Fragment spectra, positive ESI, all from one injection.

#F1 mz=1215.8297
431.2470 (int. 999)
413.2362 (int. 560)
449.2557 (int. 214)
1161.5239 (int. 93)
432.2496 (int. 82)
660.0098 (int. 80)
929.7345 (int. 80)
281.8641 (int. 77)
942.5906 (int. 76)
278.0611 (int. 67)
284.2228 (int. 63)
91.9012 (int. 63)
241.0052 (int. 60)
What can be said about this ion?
Unassigned. Eluted at 5.3 min.

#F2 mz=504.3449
166.0862 (int. 999) "C9H12NO2+"
120.0810 (int. 710) "C8H10N+"
504.3427 (int. 206) "C33H46NO3+ (precursor)"
81.0705 (int. 181) "C6H9+"
339.2678 (int. 180) "C24H35O+"
321.2564 (int. 160)
161.1321 (int. 137) "C12H17+"
201.1643 (int. 99) "C15H21+"
159.1170 (int. 88) "C12H15+"
147.1170 (int. 84) "C11H15+"
107.0859 (int. 72) "C8H11+"
91.8999 (int. 70)
95.0860 (int. 66) "C7H11+"
149.1326 (int. 62) "C11H17+"
177.1273 (int. 62) "C12H17O+"
175.1488 (int. 60) "C13H19+"
105.0699 (int. 59) "C8H9+"
215.1794 (int. 56) "C16H23+"
What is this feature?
Composition C33H46NO3+; not identified further. Class: Steroids and steroid derivatives. Estimated probability 1.00. Eluted at 5.4 min.

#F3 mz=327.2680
327.2673 (int. 999) "C23H35O+ (precursor)"
309.2570 (int. 727) "C23H33+"
147.1167 (int. 220) "C11H15+"
159.1167 (int. 187) "C12H15+"
161.1324 (int. 187) "C12H17+"
213.1635 (int. 162) "C16H21+"
199.1478 (int. 152) "C15H19+"
253.1953 (int. 150) "C19H25+"
135.1169 (int. 147) "C10H15+"
149.1324 (int. 145) "C11H17+"
109.1015 (int. 138) "C8H13+"
95.0859 (int. 126) "C7H11+"
81.0704 (int. 125) "C6H9+"
202.0839 (int. 122)
133.1010 (int. 114) "C10H13+"
145.1011 (int. 109) "C11H13+"
185.1324 (int. 95) "C14H17+"
107.0857 (int. 92) "C8H11+"
Annotation?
Level 3: related to the [M+H-2H2O]+ ion of Lithocholic acid, CC(CCC(=O)O)C1CCC2C3CCC4CC(O)CCC4(C)C3CCC12C, with -CH2 (-14.0157 Da). Ion formula C23H35O+. The link is tentative. Eluted at 4.5 min.

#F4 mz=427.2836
173.0954 (int. 999) "C12H13O+"
275.1643 (int. 741) "C17H23O3+"
95.0856 (int. 498) "C7H11+"
409.2717 (int. 492)
409.2307 (int. 453)
121.1005 (int. 407) "C9H13+"
81.0699 (int. 377) "C6H9+"
191.1050 (int. 372)
257.1514 (int. 369)
93.0700 (int. 356) "C7H9+"
133.1007 (int. 347) "C10H13+"
109.1008 (int. 346) "C8H13+"
107.0853 (int. 342) "C8H11+"
391.2618 (int. 323)
131.0852 (int. 304) "C10H11+"
157.1006 (int. 259) "C12H13+"
183.1153 (int. 249)
96.0446 (int. 241)
Which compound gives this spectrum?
Composition C27H39O4+; not identified further. Estimated probability 0.93. Eluted at 4.4 min.

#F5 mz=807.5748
415.2814 (int. 999) "C24H40NaO4+"
450.2606 (int. 124)
416.2846 (int. 117)
449.2563 (int. 92)
432.2492 (int. 66)
Best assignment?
Composition C48H80NaO8+; not identified further. Estimated probability 0.98. Eluted at 5.1 min.

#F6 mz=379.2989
379.2995 (int. 999) "C27H39O+ (precursor)"
109.1017 (int. 189) "C8H13+"
253.1945 (int. 174) "C19H25+"
361.2888 (int. 133) "C27H37+"
145.1012 (int. 128) "C11H13+"
197.1325 (int. 120) "C15H17+"
251.1785 (int. 119)
81.0706 (int. 113) "C6H9+"
159.1167 (int. 104) "C12H15+"
171.1167 (int. 96) "C13H15+"
225.1642 (int. 93) "C17H21+"
95.0859 (int. 91) "C7H11+"
143.0855 (int. 87) "C11H11+"
209.1315 (int. 87)
157.1013 (int. 80) "C12H13+"
169.1010 (int. 79) "C13H13+"
107.0859 (int. 78) "C8H11+"
121.1010 (int. 77) "C9H13+"
Which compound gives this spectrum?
Composition C27H39O+; not identified further. Class: Steroids and steroid derivatives. Estimated probability 1.00. Eluted at 4.6 min.

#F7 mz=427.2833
173.0960 (int. 999) "C12H13O+"
191.1065 (int. 503) "C12H15O2+"
187.1115 (int. 180) "C13H15O+"
427.2853 (int. 172) "C27H39O4+ (precursor)"
249.1842 (int. 142)
95.0860 (int. 141) "C7H11+"
109.1015 (int. 141) "C8H13+"
107.0856 (int. 137) "C8H11+"
171.0806 (int. 127) "C12H11O+"
81.0704 (int. 106) "C6H9+"
145.1012 (int. 97) "C11H13+"
147.1166 (int. 96) "C11H15+"
149.0963 (int. 94) "C10H13O+"
175.1115 (int. 92) "C12H15O+"
119.0857 (int. 88) "C9H11+"
159.1170 (int. 82) "C12H15+"
409.2725 (int. 76)
121.1012 (int. 71) "C9H13+"
Identity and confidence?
Composition C27H39O4+; not identified further. Estimated probability 0.99. Eluted at 5.1 min.

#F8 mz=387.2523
387.2523 (int. 999) "C24H35O4+ (precursor)"
369.2419 (int. 781) "C24H33O3+"
351.2314 (int. 612) "C24H31O2+"
333.2204 (int. 214) "C24H29O+"
159.1166 (int. 129) "C12H15+"
157.1009 (int. 119) "C12H13+"
287.2003 (int. 117)
370.2447 (int. 114)
93.0703 (int. 111) "C7H9+"
95.0860 (int. 109) "C7H11+"
323.2365 (int. 101) "C23H31O+"
352.2353 (int. 99)
145.1010 (int. 95) "C11H13+"
105.0703 (int. 93) "C8H9+"
81.0702 (int. 90)
245.1533 (int. 88) "C16H21O2+"
133.1011 (int. 88) "C10H13+"
107.0856 (int. 85) "C8H11+"
Annotation?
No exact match. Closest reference: 3alpha,6beta,7beta,12alpha-Tetrahydroxy-5beta-cholan-24-oic Acid, CC(CCC(=O)O)C1CCC2C3C(O)C(O)C4CC(O)CCC4(C)C3CC(O)C12C ([M+H-2H2O]+ 389.2686), shifted by -2.0157 (-H2). Ion formula C24H35O4+. The scaffold is a hypothesis. Eluted at 4.5 min.

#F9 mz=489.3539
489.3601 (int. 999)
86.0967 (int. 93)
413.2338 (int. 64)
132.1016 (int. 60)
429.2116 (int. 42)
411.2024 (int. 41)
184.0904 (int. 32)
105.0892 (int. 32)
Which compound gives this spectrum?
No annotation. Eluted at 5.4 min.

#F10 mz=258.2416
258.2433 (int. 999) "C15H32NO2+ (precursor)"
228.2319 (int. 491) "C14H30NO+"
240.2316 (int. 325) "C15H30NO+"
60.0452 (int. 155) "C2H6NO+"
140.0682 (int. 152)
212.2375 (int. 147) "C14H30N+"
95.0860 (int. 124) "C7H11+"
224.1252 (int. 105)
81.0705 (int. 96) "C6H9+"
109.1017 (int. 96) "C8H13+"
57.0706 (int. 94) "C4H9+"
147.1170 (int. 91)
135.1173 (int. 83) "C10H15+"
83.0863 (int. 79) "C6H11+"
56.0503 (int. 73) "C3H6N+"
161.1329 (int. 70)
213.1646 (int. 65)
67.0549 (int. 62) "C5H7+"
Best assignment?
Composition C15H32NO2+; not identified further. Estimated probability 1.00. Eluted at 5.2 min.

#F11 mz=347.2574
329.2472 (int. 999) "C22H33O2+"
255.2104 (int. 927) "C19H27+"
161.1323 (int. 528) "C12H17+"
81.0704 (int. 453) "C6H9+"
193.1225 (int. 359) "C12H17O2+"
135.1166 (int. 307) "C10H15+"
147.1167 (int. 280) "C11H15+"
175.1478 (int. 276) "C13H19+"
121.1013 (int. 238) "C9H13+"
149.1324 (int. 192) "C11H17+"
119.0855 (int. 184) "C9H11+"
173.1322 (int. 184) "C13H17+"
107.0859 (int. 182) "C8H11+"
311.2370 (int. 171) "C22H31O+"
330.2493 (int. 155)
133.1007 (int. 145) "C10H13+"
145.1005 (int. 145) "C11H13+"
109.1014 (int. 136) "C8H13+"
Annotation?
Composition C22H35O3+; not identified further. Estimated probability 1.00. Eluted at 4.6 min.
Ranked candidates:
  CC1C(=O)OC2CC3C4CCC5CC(O)CCC5(C)C4CCC3(C)C21 as [M+H]+, p=13%
  Dinordeoxycholic acid, CC(C(=O)O)C1CCC2C3CCC4CC(O)CCC4(C)C3CC(O)C12C as [M+H-H2O]+, p=6%
  Bis-nor-chenodeoxycholic-acid, CC(C(=O)O)C1CCC2C3C(O)CC4CC(O)CCC4(C)C3CCC12C as [M+H-H2O]+, p=4%
  not listed, p=77%

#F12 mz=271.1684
143.0854 (int. 999) "C11H11+"
235.1478 (int. 937) "C18H19+"
253.1583 (int. 390) "C18H21O+"
271.1661 (int. 295)
170.1088 (int. 257) "C13H14+•"
171.1165 (int. 195) "C13H15+"
193.1009 (int. 146) "C15H13+"
209.1324 (int. 114) "C16H17+"
157.1009 (int. 106) "C12H13+"
236.1506 (int. 102)
169.1007 (int. 88) "C13H13+"
145.1011 (int. 83) "C11H13+"
95.0858 (int. 82) "C7H11+"
211.1483 (int. 77) "C16H19+"
253.1942 (int. 64)
123.0804 (int. 64) "C8H11O+"
225.1634 (int. 63) "C17H21+"
220.1243 (int. 62)
Which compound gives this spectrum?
Composition C18H23O2+; not identified further. Estimated probability 0.99. Eluted at 4.6 min.

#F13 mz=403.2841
385.2751 (int. 999) "C25H37O3+"
367.2631 (int. 895) "C25H35O2+"
403.2874 (int. 722) "C25H39O4+ (precursor)"
95.0858 (int. 286) "C7H11+"
349.2527 (int. 286) "C25H33O+"
119.0857 (int. 233) "C9H11+"
109.1014 (int. 210) "C8H13+"
159.1167 (int. 209) "C12H15+"
121.1014 (int. 207) "C9H13+"
107.0857 (int. 184) "C8H11+"
137.0961 (int. 166) "C9H13O+"
135.1169 (int. 165) "C10H15+"
145.1010 (int. 154) "C11H13+"
199.1475 (int. 145) "C15H19+"
261.1842 (int. 142) "C17H25O2+"
173.1325 (int. 139) "C13H17+"
147.1169 (int. 136) "C11H15+"
133.1010 (int. 136) "C10H13+"
Identity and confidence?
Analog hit: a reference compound | CC(CCC(=O)O)C1CCC2C3CC(=O)C4CC(O)CCC4(C)C3CCC12C | [M+H-H2O]+ | delta +30.0106 | +CH2O. Ion formula C25H39O4+. Treat the relationship as a lead only. Eluted at 4.6 min.

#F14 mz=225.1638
225.1637 (int. 999) "C17H21+ (precursor)"
183.1167 (int. 235) "C14H15+"
210.1397 (int. 225) "C16H18+•"
169.1012 (int. 191) "C13H13+"
109.1014 (int. 113) "C8H13+"
81.0702 (int. 91) "C6H9+"
69.0706 (int. 87) "C5H9+"
133.1010 (int. 85) "C10H13+"
189.1640 (int. 74)
55.0548 (int. 70) "C4H7+"
197.1323 (int. 63) "C15H17+"
105.0700 (int. 61) "C8H9+"
95.0860 (int. 60) "C7H11+"
110.1048 (int. 58)
164.1507 (int. 53)
93.0703 (int. 52) "C7H9+"
143.8389 (int. 48)
91.0547 (int. 41) "C7H7+"
Annotation?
Composition C17H21+; not identified further. Estimated probability 1.00. Eluted at 5.4 min.

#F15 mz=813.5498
353.2470 (int. 999) "C24H33O2+"
371.2577 (int. 389) "C24H35O3+"
335.2367 (int. 381) "C24H31O+"
389.2682 (int. 281) "C24H37O4+"
271.1689 (int. 208) "C18H23O2+"
245.1533 (int. 150) "C16H21O2+"
317.2265 (int. 148) "C24H29+"
253.1587 (int. 133) "C18H21O+"
354.2498 (int. 122)
235.1479 (int. 116) "C18H19+"
225.1633 (int. 66) "C17H21+"
227.1426 (int. 62) "C16H19O+"
307.2415 (int. 58) "C23H31+"
285.1855 (int. 53) "C19H25O2+"
95.0860 (int. 51) "C7H11+"
297.1846 (int. 49) "C20H25O2+"
209.1330 (int. 47) "C16H17+"
199.1484 (int. 46) "C15H19+"
Which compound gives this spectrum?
Composition C48H77O10+; not identified further. Estimated probability 1.00. Eluted at 4.6 min.
Ranked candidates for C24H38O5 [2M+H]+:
  3-alpha-7-beta-12-keto, CC(CCC(=O)O)C1CCC2C3C(O)CC4CC(O)CCC4(C)C3CC(=O)C12C, p=30%
  not listed, p=70%

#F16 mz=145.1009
145.1010 (int. 999) "C11H13+ (precursor)"
117.0700 (int. 158) "C9H9+"
105.0701 (int. 108) "C8H9+"
122.0193 (int. 93)
129.0703 (int. 79) "C10H9+"
130.0781 (int. 77) "C10H10+•"
91.0546 (int. 50) "C7H7+"
143.0854 (int. 38)
121.9661 (int. 13)
97.0078 (int. 10)
115.0542 (int. 10) "C9H7+"
67.0549 (int. 8) "C5H7+"
103.0546 (int. 8) "C8H7+"
128.0620 (int. 8)
118.0735 (int. 8)
Best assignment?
Composition C11H13+; not identified further. Estimated probability 1.00. Eluted at 4.5 min.
Ranked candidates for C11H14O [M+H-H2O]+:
  4-methyl-1,2,3,4-tetrahydronaphthalen-1-ol, CC1CCC(O)c2ccccc21, p=4%
  1-methyl-3,4-dihydro-2H-naphthalen-1-ol, CC1(O)CCCc2ccccc21, p=4%
  2,2-dimethyl-1,3-dihydroinden-1-ol, CC1(C)Cc2ccccc2C1O, p=3%
  not listed, p=89%

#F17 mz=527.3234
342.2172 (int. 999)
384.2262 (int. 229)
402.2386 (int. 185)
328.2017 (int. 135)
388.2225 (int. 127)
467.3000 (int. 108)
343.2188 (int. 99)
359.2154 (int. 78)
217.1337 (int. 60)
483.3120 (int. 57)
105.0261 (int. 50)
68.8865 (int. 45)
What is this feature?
Unknown. Eluted at 4.7 min.

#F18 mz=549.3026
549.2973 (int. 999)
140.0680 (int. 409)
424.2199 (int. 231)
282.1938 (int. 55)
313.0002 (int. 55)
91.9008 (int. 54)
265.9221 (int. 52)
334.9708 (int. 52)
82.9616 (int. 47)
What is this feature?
No confident match or formula. Eluted at 4.7 min.

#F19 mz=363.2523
327.2314 (int. 999) "C22H31O2+"
345.2419 (int. 599) "C22H33O3+"
253.1946 (int. 555)
159.1168 (int. 551) "C12H15+"
271.2055 (int. 313)
105.0702 (int. 215) "C8H9+"
133.1013 (int. 204) "C10H13+"
309.2210 (int. 193) "C22H29O+"
147.1171 (int. 180) "C11H15+"
145.1012 (int. 166) "C11H13+"
281.2272 (int. 155)
299.2348 (int. 139)
161.1325 (int. 135) "C12H17+"
81.0704 (int. 127) "C6H9+"
121.1015 (int. 122) "C9H13+"
173.1327 (int. 119) "C13H17+"
328.2351 (int. 118)
157.1014 (int. 107) "C12H13+"
Best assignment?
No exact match. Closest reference: aphidicolin, CC1(CO)C(O)CCC2(C)C1CCC1CC3CC12CCC3(O)CO ([M+H-H2O]+ 321.2424), shifted by +42.0106 (+C2H2O). That gives C22H35O4+. The link is tentative. Eluted at 4.7 min.

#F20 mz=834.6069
355.2625 (int. 999) "C24H35O2+"
373.2730 (int. 477) "C24H37O3+"
356.2671 (int. 104)
426.3203 (int. 87) "C24H44NO5+"
319.2415 (int. 80) "C24H31+"
374.2777 (int. 60)
245.1548 (int. 58) "C16H21O2+"
337.2537 (int. 49) "C24H33O+"
213.1644 (int. 43) "C16H21+"
417.2162 (int. 43)
545.5677 (int. 41) "C38H73O+"
627.6335 (int. 40)
What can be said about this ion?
Composition C48H84NO10+; not identified further. Estimated probability 0.95. Eluted at 5.0 min.

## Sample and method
Species: Rattus norvegicus
Mass spectrometer: Q Exactive
Run details: sleep: ad libitum; method: C18 reverse phase, positive mode, Q Exactive; time: time point 4; latitude and longitude as deposited: 42.06 N, 87.67 W; material: feces; treatment: control diet; strain: Sprague Dawley; extract: methanol-water methanol-water (1:1)
Project: ONR Primary - Stool and Plasma
Keywords: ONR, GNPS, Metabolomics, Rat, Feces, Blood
